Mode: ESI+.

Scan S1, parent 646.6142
134.891 10
157.980 13
190.010 9
235.817 10
250.252 14
262.253 100 C18H32N+
264.269 24 C18H34N+
280.264 28 C18H34NO+
395.265 19
640.323 10
Best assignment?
[M+H]+ of Cer 42:3;O2, C42H79NO3. Estimated probability 1.00. RT = 23.8 min

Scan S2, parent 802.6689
184.074 100 C5H15NO4P+
185.077 10
Annotation?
Lipid: PC O-38:1 (C46H92NO7P, [M+H]+). Sum composition; the individual chains are not resolved. RT = 24.1 min

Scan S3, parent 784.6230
95.086 8 C7H11+
97.101 7 C7H13+
292.300 7 C20H38N+
311.258 15 C19H35O3+
339.290 85 C21H39O3+
367.321 14 C23H43O3+
390.277 16 C20H41NO4P+
395.352 100 C25H47O3+
421.368 22 C27H49O3+
446.340 12 C24H49NO4P+
Annotation?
[M+H]+ of PE O-40:3, C45H86NO7P. Estimated probability 0.99. RT = 24.1 min

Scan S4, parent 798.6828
146.982 50
184.074 16
250.254 6 C17H32N+
252.268 4 C17H34N+
264.269 32 C18H34N+
282.281 6
593.588 59 C39H77O3+
615.571 21
739.562 100
Best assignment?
hexosylceramide; HexCer 18:1;O2/23:0; C47H91NO8; [M+H]+. RT = 24.2 min

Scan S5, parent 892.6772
146.982 100 C2H5NaO4P+
467.254 5 C23H41NaO6P+
687.630 40 C45H83O4+
709.612 70
833.604 20 C47H87NaO8P+ loss of C3H9N
892.670 12 C50H96NNaO8P+ (precursor)
Which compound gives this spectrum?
Ion C50H96NNaO8P+, likely [M+Na]+ of C50H96NO8P; structure open. Class: Glycerophospholipids. Estimated probability 0.98. RT = 24.3 min

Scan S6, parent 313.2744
95.086 17 C7H11+
97.101 6 C7H13+
103.075 3 C5H11O2+
109.101 10 C8H13+
111.117 2 C8H15+
123.117 5 C9H15+
137.133 2 C10H17+
239.237 5 C16H31O+ loss of C3H6O2
257.248 15 C16H33O2+ loss of C3H4O
313.274 100 C19H37O3+ (precursor)
What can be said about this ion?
Ion formula C19H37O3+; adduct and structure open. Class: Glycerolipids. Estimated probability 1.00. RT = 24.4 min

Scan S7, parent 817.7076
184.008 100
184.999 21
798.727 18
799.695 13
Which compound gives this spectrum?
Unknown. RT = 24.4 min

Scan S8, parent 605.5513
95.086 38 C7H11+
97.101 21 C7H13+
109.101 24 C8H13+
111.117 11 C8H15+
121.101 11 C9H13+
123.117 13 C9H15+
135.117 12 C10H15+
265.253 15 C18H33O+
267.269 8 C18H35O+
605.551 100 C39H73O4+ (precursor)
Annotation?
Ion C39H73O4+, likely [M+H-H2O]+ of C39H74O5; structure open. Estimated probability 0.95. RT = 24.4 min

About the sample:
Organism: Homo sapiens
Mass spectrometer: LTQ Orbitrap Velos
Preparation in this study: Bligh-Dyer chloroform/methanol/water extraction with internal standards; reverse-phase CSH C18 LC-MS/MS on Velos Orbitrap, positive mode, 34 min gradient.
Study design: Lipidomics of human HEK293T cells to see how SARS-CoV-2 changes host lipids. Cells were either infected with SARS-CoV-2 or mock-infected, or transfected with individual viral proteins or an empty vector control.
Strain: HEK293T
Material: cells
Treatment: viral protein ORF3a plasmid
Time: 48 h
Data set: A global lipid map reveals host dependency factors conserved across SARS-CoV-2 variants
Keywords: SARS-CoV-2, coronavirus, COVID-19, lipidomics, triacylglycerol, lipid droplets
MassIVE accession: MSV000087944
